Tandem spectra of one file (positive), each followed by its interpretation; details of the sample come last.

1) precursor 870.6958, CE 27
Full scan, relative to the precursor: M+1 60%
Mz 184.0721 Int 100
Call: Likely formula C50H96NO8P ([M+H]+, ion C50H97NO8P+). Eluted at 983 s.

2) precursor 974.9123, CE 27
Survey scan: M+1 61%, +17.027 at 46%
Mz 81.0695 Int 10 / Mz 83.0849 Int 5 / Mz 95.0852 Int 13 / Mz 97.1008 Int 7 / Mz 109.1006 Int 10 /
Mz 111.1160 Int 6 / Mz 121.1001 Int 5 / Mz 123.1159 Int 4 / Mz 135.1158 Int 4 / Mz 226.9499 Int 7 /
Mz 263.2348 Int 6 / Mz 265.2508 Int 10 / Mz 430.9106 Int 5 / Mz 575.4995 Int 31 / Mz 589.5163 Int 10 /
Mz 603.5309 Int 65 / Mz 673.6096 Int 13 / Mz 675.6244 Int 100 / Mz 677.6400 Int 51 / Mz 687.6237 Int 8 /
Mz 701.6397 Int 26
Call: Level 3: TG 59:2 | C62H116O6 | [M+NH4]+. Eluted at 989 s.

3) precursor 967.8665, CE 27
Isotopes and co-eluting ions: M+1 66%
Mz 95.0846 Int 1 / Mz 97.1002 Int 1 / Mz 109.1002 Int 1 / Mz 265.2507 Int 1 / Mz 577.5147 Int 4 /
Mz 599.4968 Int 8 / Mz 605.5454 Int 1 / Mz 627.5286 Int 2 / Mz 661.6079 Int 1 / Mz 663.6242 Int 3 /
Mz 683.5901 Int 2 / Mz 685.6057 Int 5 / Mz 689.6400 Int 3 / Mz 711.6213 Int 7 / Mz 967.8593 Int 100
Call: Fragments: 711.6213 C45H84NaO4+, 683.5901 C43H80NaO4+, 627.5286 C39H72NaO4+, 599.4968 C37H68NaO4+, 109.1002 C8H13+, 95.0846 C7H11+. Best ion formula, uncertain: C61H116NaO6+. Eluted at 985 s.

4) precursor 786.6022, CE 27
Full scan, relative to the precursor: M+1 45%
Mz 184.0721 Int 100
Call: Ion formula C44H85NO8P+; adduct and structure open. Likely class: Glycerophospholipids. Eluted at 986 s.

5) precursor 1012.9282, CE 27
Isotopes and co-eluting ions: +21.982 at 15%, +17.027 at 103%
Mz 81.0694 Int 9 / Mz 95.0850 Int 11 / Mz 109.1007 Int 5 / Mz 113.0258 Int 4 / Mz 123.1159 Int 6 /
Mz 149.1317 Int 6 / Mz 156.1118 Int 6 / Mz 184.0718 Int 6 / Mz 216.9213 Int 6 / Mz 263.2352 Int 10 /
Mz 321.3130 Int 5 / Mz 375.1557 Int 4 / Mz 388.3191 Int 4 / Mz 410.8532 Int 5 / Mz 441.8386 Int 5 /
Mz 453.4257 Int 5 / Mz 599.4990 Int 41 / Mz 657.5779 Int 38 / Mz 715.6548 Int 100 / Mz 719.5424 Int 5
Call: Lipid: TG 62:4 (C65H118O6, [M+NH4]+). Eluted at 988 s.

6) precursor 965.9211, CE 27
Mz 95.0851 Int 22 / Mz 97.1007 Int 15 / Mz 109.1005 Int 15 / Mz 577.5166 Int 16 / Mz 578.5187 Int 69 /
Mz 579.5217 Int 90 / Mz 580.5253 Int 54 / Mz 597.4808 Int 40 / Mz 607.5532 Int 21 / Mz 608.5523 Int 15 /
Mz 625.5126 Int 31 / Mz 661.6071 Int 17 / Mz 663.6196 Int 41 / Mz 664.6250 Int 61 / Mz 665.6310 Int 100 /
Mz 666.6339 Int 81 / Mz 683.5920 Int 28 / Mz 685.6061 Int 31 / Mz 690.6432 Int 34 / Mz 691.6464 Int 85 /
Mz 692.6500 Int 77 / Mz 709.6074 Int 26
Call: Ion formula C60H121N2O6+; adduct and structure open. Another ion of the same compound would help confirm this. Eluted at 985 s.

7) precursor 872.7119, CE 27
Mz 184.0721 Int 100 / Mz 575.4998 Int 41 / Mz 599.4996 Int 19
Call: Fragments: 575.4998 C37H67O4+, 184.0721 C5H15NO4P+. Likely formula C50H98NO8P ([M+H]+, ion C50H99NO8P+). Eluted at 984 s.

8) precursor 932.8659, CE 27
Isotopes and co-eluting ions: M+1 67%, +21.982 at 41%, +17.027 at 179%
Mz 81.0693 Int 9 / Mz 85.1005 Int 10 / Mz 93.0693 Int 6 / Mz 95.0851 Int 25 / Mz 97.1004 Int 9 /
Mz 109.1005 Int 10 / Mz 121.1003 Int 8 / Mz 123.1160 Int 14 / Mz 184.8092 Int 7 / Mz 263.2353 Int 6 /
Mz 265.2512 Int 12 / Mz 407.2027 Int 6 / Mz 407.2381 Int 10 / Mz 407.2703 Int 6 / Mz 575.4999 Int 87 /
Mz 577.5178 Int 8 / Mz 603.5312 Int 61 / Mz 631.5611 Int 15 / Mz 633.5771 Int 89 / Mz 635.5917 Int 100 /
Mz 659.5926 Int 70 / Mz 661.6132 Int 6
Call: Fragments: 635.5917 C41H79O4+, 633.5771 C41H77O4+. [M+NH4]+ of TG 56:2, C59H110O6 (rule-based lipid annotation). Only the total of carbons and double bonds is known. Eluted at 987 s.

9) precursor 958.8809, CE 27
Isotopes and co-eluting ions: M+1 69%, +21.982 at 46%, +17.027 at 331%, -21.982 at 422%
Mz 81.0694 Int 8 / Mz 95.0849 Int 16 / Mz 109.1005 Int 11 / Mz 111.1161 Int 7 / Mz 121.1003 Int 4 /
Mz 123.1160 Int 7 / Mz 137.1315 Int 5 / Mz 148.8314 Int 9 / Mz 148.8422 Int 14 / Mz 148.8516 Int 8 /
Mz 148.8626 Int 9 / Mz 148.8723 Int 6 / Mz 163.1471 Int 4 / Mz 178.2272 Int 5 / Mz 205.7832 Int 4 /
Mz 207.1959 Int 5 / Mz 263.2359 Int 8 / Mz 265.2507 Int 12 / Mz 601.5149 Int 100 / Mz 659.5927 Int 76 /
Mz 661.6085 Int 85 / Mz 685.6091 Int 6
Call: [M+NH4]+ of TG 58:3, C61H112O6 (rule-based lipid annotation). Eluted at 986 s.

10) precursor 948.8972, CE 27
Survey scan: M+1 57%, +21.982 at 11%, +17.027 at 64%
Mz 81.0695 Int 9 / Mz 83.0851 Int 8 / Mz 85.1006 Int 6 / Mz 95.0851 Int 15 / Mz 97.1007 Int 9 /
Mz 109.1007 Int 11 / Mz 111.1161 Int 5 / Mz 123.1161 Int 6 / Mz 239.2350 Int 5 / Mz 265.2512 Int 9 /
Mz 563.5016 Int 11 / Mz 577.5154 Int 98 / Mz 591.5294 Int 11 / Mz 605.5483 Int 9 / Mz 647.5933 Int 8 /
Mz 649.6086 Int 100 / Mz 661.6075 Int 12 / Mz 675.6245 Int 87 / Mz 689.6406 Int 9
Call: Lipid: TG 57:1 (C60H114O6, [M+NH4]+). Eluted at 989 s.

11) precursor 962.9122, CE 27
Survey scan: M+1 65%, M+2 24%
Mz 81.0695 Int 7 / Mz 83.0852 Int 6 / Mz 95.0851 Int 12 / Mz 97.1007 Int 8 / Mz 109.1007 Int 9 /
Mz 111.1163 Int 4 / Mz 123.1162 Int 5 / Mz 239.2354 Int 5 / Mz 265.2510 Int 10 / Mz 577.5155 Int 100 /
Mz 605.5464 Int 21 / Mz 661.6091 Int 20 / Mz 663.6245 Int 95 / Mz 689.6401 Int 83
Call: Level 3: TG 58:1 | C61H116O6 | [M+NH4]+. Eluted at 988 s.

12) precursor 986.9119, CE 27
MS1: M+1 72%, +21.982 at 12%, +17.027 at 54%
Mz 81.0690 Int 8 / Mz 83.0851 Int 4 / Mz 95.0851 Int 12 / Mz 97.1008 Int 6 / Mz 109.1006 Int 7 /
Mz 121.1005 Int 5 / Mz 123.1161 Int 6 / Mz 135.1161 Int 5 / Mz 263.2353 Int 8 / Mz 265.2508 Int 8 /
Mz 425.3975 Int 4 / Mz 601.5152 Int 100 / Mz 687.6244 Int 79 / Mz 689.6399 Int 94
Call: Lipid: TG 60:3 (C63H116O6, [M+NH4]+). Eluted at 987 s.

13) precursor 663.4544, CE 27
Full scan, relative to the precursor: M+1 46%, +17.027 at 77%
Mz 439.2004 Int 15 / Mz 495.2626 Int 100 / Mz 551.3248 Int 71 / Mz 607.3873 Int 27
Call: Losses: C4H8 (butene) to 607.3873. [M+H]+ of Tris(2,4-di-tert-butylphenyl)phosphate (C42H63O4P); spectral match. CC(C)(C)c1ccc(OP(=O)(Oc2ccc(C(C)(C)C)cc2C(C)(C)C)Oc2ccc(C(C)(C)C)cc2C(C)(C)C)c(C(C)(C)C)c1. Eluted at 982 s.

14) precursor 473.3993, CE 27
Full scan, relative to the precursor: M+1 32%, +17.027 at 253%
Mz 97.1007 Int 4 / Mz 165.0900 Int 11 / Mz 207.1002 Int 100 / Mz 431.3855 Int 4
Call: Main product ions: 207.1002 C12H15O3+, 165.0900 C10H13O2+. Neutral formula C31H52O3 ([M+H]+); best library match alpha-TOCHOPHERYL ACETATE, SMILES CC(=O)Oc1c(C)c(C)c2c(c1C)CCC(C)(CCCC(C)CCCC(C)CCCC(C)C)O2. Chain, branch and double-bond positions are not determined. Eluted at 987 s.

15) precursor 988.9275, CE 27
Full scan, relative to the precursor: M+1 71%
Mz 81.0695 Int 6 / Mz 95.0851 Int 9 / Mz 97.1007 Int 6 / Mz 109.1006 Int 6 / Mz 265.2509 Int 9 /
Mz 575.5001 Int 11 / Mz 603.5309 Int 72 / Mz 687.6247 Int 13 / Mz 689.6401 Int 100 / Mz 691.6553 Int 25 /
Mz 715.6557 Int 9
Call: Lipid: TG 60:2 (C63H118O6, [M+NH4]+). Eluted at 986 s.

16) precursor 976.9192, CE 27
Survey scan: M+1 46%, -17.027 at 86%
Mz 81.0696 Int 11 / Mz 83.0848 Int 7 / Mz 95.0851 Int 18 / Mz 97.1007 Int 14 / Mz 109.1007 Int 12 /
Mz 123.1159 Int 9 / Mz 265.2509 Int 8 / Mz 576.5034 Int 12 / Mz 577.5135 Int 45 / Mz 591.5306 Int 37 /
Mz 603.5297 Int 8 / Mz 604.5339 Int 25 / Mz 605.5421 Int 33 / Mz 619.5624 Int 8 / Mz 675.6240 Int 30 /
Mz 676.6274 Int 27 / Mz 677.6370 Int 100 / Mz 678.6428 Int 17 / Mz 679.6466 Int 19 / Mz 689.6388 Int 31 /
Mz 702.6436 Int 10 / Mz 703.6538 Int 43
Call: Main product ions: 703.6538 C46H87O4+, 677.6370 C44H85O4+, 577.5135 C37H69O4+. Best ion formula, uncertain: C62H122NO6+. Eluted at 982 s.

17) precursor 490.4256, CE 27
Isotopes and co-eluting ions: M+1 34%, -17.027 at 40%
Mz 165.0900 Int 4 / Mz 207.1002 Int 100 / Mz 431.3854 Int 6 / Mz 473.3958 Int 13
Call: Fragments: 431.3854 C29H51O2+, 207.1002 C12H15O3+, 165.0900 C10H13O2+. Level 3: C31H52O3 | [M+NH4]+ | alpha-TOCHOPHERYL ACETATE or isomer | CC(=O)Oc1c(C)c(C)c2c(c1C)CCC(C)(CCCC(C)CCCC(C)CCCC(C)C)O2 Branching and double-bond position are not determined by this spectrum. Eluted at 984 s.

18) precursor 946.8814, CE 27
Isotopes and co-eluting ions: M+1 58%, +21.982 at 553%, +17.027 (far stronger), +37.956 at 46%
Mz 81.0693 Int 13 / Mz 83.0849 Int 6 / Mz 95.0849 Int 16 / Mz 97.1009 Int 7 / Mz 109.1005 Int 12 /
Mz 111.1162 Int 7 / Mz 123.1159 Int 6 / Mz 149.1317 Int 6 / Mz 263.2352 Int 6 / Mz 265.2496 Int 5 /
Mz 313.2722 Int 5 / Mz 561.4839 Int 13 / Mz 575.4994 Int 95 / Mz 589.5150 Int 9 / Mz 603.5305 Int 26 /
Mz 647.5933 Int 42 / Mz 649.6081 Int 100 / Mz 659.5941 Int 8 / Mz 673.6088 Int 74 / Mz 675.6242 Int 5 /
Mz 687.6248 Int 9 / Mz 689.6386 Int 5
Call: Fragments: 673.6088 C44H81O4+, 649.6081 C42H81O4+, 647.5933 C42H79O4+, 575.4994 C37H67O4+. triacylglycerol; TG 57:2; C60H112O6; [M+NH4]+. Eluted at 982 s.

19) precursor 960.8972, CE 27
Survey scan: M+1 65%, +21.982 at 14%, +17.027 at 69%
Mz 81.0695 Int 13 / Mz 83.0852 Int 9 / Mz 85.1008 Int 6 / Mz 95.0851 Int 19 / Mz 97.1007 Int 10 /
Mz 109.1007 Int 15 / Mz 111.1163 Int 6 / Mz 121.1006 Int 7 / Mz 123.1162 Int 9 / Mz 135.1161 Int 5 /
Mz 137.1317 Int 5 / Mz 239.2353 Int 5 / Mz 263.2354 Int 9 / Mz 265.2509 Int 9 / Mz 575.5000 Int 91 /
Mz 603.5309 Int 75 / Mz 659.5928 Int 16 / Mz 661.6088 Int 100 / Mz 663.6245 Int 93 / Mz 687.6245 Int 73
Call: Fragment formulas: 687.6245 C45H83O4+, 663.6245 C43H83O4+, 661.6088 C43H81O4+, 603.5309 C39H71O4+, 575.5000 C37H67O4+, 95.0851 C7H11+. Level 3: TG 58:2 | C61H114O6 | [M+NH4]+. Eluted at 989 s.

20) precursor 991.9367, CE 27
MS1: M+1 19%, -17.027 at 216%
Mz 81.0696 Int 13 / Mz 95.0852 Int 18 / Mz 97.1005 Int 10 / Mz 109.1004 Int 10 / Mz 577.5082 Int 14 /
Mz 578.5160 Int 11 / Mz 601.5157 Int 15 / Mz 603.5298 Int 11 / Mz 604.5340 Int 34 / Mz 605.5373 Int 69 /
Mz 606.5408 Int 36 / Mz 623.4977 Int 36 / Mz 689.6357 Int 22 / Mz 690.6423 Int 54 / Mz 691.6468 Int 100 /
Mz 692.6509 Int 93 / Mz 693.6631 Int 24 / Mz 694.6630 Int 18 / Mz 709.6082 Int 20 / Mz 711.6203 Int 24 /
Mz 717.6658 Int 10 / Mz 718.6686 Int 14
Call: Ion formula C62H123N2O6+; adduct and structure open. Another ion of the same compound would help confirm this. Eluted at 986 s.

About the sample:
Source: Helicoverpa armigera
Instrument: Thermo Fusion Tribrid Orbitrap
Study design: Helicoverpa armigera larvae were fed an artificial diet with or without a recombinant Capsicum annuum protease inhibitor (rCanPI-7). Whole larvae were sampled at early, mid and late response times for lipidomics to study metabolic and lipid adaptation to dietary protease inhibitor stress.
Method: positive mode
Time: early response (0.5-6 h)
Medium: artificial diet
Material: whole larvae
Treatment: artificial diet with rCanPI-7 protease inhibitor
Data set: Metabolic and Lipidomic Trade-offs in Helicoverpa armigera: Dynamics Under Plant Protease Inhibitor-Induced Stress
